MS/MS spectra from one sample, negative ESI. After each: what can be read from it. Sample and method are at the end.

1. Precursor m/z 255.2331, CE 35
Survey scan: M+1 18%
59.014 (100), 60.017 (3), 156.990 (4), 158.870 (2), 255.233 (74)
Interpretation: Ion C16H31O2-, likely [M-H]- of C16H32O2; structure open. Retention 848 s.
Possible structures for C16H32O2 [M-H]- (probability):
  0.30 Palmitic acid, CCCCCCCCCCCCCCCC(=O)O
  0.07 Tetradecyl acetate, CCCCCCCCCCCCCCOC(C)=O
  0.63 not listed
Annotated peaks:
  59.014 C2H3O2-
  255.233 C16H31O2- precursor

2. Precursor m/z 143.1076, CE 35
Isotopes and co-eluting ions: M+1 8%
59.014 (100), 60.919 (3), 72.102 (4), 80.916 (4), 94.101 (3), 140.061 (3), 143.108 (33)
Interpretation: Ion C8H15O2-, likely [M-H]- of C8H16O2; structure open. Retention 849 s.
Possible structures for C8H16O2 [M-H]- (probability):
  0.19 Hexyl acetate, CCCCCCOC(C)=O
  0.81 not listed
Annotated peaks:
  59.014 C2H3O2- (C6H12 lost)
  143.108 C8H15O2- precursor

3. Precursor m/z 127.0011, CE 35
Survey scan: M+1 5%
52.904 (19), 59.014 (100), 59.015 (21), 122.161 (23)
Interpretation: The ion is C3H4NaO4-. Another ion of the same compound would help confirm this. Retention 850 s.
Annotated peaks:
  59.014 C2H3O2- (CHNaO2 lost)

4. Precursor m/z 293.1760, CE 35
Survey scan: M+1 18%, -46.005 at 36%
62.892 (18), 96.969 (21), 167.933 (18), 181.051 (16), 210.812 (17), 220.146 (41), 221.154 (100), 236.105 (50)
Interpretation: The ion is C17H25O4-. Retention 851 s.
Annotated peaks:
  220.146 C14H20O2-•
  221.154 C14H21O2- (C3H4O2 lost)
  236.105 C13H16O4-•

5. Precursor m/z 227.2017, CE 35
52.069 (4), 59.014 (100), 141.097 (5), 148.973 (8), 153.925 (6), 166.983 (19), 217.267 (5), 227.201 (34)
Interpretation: Ion C14H27O2-, likely [M-H]- of C14H28O2; structure open. Likely class: Fatty Acyls. Retention 853 s.
Possible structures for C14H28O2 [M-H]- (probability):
  0.11 Dodecyl acetate, CCCCCCCCCCCCOC(C)=O
  0.10 Myristic acid, CCCCCCCCCCCCCC(=O)O
  0.79 not listed
Annotated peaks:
  59.014 C2H3O2-
  227.201 C14H27O2- precursor

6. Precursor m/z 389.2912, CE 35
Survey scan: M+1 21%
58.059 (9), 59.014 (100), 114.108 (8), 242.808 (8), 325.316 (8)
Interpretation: The ion is C21H41O6-. Retention 855 s.
Annotated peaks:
  59.014 C2H3O2-

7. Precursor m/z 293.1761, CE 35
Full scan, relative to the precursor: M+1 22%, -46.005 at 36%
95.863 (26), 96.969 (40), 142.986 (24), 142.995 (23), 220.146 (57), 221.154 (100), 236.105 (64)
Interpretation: The ion is C17H25O4-. Retention 857 s.
Annotated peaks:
  220.146 C14H20O2-•
  221.154 C14H21O2- (C3H4O2 lost)
  236.105 C13H16O4-•

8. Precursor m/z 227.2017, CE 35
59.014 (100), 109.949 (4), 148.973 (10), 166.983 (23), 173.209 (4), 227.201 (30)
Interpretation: Ion C14H27O2-, likely [M-H]- of C14H28O2; structure open. Likely class: Fatty Acyls. Retention 859 s.
Possible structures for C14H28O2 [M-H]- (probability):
  0.11 Dodecyl acetate, CCCCCCCCCCCCOC(C)=O
  0.10 Myristic acid, CCCCCCCCCCCCCC(=O)O
  0.79 not listed
Annotated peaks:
  59.014 C2H3O2-
  227.201 C14H27O2- precursor

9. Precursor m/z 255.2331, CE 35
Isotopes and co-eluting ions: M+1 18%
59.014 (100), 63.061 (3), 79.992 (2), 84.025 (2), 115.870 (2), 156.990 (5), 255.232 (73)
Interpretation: Ion C16H31O2-, likely [M-H]- of C16H32O2; structure open. Retention 862 s.
Possible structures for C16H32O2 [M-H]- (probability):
  0.14 Tetradecyl acetate, CCCCCCCCCCCCCCOC(C)=O
  0.03 tetradecan-2-yl acetate, CCCCCCCCCCCCC(C)OC(C)=O
  0.83 not listed
Annotated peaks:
  59.014 C2H3O2-
  255.232 C16H31O2- precursor

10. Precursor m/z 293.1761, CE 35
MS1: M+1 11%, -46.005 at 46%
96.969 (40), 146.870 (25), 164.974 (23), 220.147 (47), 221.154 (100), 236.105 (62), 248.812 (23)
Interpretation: The ion is C17H25O4-. Retention 864 s.
Annotated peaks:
  220.147 C14H20O2-•
  221.154 C14H21O2- (C3H4O2 lost)
  236.105 C13H16O4-•

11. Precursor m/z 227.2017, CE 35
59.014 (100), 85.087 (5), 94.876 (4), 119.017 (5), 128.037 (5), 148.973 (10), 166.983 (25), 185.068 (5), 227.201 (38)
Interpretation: Ion C14H27O2-, likely [M-H]- of C14H28O2; structure open. Likely class: Fatty Acyls. Retention 870 s.
Possible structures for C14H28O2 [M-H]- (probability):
  0.11 Dodecyl acetate, CCCCCCCCCCCCOC(C)=O
  0.10 Myristic acid, CCCCCCCCCCCCCC(=O)O
  0.79 not listed
Annotated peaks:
  59.014 C2H3O2-
  227.201 C14H27O2- precursor

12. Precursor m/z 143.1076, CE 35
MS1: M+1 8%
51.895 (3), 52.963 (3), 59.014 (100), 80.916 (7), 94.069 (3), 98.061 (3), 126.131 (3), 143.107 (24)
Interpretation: Ion C8H15O2-, likely [M-H]- of C8H16O2; structure open. Retention 872 s.
Possible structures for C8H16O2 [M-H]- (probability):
  0.25 Hexyl acetate, CCCCCCOC(C)=O
  0.75 not listed
Annotated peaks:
  59.014 C2H3O2- (C6H12 lost)
  143.107 C8H15O2- precursor

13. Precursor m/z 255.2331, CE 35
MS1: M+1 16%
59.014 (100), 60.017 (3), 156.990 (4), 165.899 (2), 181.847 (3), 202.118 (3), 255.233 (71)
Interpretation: Ion C16H31O2-, likely [M-H]- of C16H32O2; structure open. Retention 872 s.
Possible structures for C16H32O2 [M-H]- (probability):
  0.30 Palmitic acid, CCCCCCCCCCCCCCCC(=O)O
  0.07 Tetradecyl acetate, CCCCCCCCCCCCCCOC(C)=O
  0.63 not listed
Annotated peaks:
  59.014 C2H3O2-
  255.233 C16H31O2- precursor

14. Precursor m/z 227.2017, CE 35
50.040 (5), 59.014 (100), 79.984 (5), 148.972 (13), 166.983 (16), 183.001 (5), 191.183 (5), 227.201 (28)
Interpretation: Ion C14H27O2-, likely [M-H]- of C14H28O2; structure open. Likely class: Fatty Acyls. Retention 875 s.
Possible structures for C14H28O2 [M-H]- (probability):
  0.11 Dodecyl acetate, CCCCCCCCCCCCOC(C)=O
  0.10 Myristic acid, CCCCCCCCCCCCCC(=O)O
  0.79 not listed
Annotated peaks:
  59.014 C2H3O2-
  227.201 C14H27O2- precursor

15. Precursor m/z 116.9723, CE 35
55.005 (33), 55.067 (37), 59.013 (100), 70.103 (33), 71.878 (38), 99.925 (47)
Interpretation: No annotation. Retention 875 s.

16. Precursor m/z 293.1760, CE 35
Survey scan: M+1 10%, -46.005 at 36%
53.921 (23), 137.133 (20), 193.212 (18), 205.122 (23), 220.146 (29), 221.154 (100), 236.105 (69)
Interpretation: The ion is C17H25O4-. Retention 878 s.
Annotated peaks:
  137.133 C10H17-
  205.122 C13H17O2- (C4H8O2 lost)
  220.146 C14H20O2-•
  221.154 C14H21O2- (C3H4O2 lost)
  236.105 C13H16O4-•

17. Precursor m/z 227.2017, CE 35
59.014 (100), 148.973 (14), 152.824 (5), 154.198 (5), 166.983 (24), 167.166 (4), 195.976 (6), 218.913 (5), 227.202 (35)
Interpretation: Ion C14H27O2-, likely [M-H]- of C14H28O2; structure open. Retention 880 s.
Possible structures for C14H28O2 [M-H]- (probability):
  0.11 Dodecyl acetate, CCCCCCCCCCCCOC(C)=O
  0.10 Myristic acid, CCCCCCCCCCCCCC(=O)O
  0.79 not listed
Annotated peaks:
  59.014 C2H3O2-
  227.202 C14H27O2- precursor

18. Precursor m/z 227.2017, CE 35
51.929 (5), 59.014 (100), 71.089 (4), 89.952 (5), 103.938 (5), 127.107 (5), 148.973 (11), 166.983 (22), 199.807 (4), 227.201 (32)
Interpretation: Ion C14H27O2-, likely [M-H]- of C14H28O2; structure open. Retention 885 s.
Possible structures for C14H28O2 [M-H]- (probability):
  0.11 Dodecyl acetate, CCCCCCCCCCCCOC(C)=O
  0.10 Myristic acid, CCCCCCCCCCCCCC(=O)O
  0.79 not listed
Annotated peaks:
  59.014 C2H3O2-
  227.201 C14H27O2- precursor

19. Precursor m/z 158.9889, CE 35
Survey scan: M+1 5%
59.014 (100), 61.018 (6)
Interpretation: Not annotated. Retention 886 s.

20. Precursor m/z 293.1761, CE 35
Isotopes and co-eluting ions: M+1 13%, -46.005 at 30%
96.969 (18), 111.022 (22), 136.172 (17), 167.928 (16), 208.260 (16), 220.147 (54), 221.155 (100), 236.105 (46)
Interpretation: The ion is C17H25O4-. Retention 889 s.
Annotated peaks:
  220.147 C14H20O2-•
  221.155 C14H21O2- (C3H4O2 lost)
  236.105 C13H16O4-•

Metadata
Organism or sample type: Vibrio cholerae
Mass spectrometer: Thermo Fusion Orbitrap
Strain: N16961 background
Method: hilic neg
Material: bacterial cells
Sample: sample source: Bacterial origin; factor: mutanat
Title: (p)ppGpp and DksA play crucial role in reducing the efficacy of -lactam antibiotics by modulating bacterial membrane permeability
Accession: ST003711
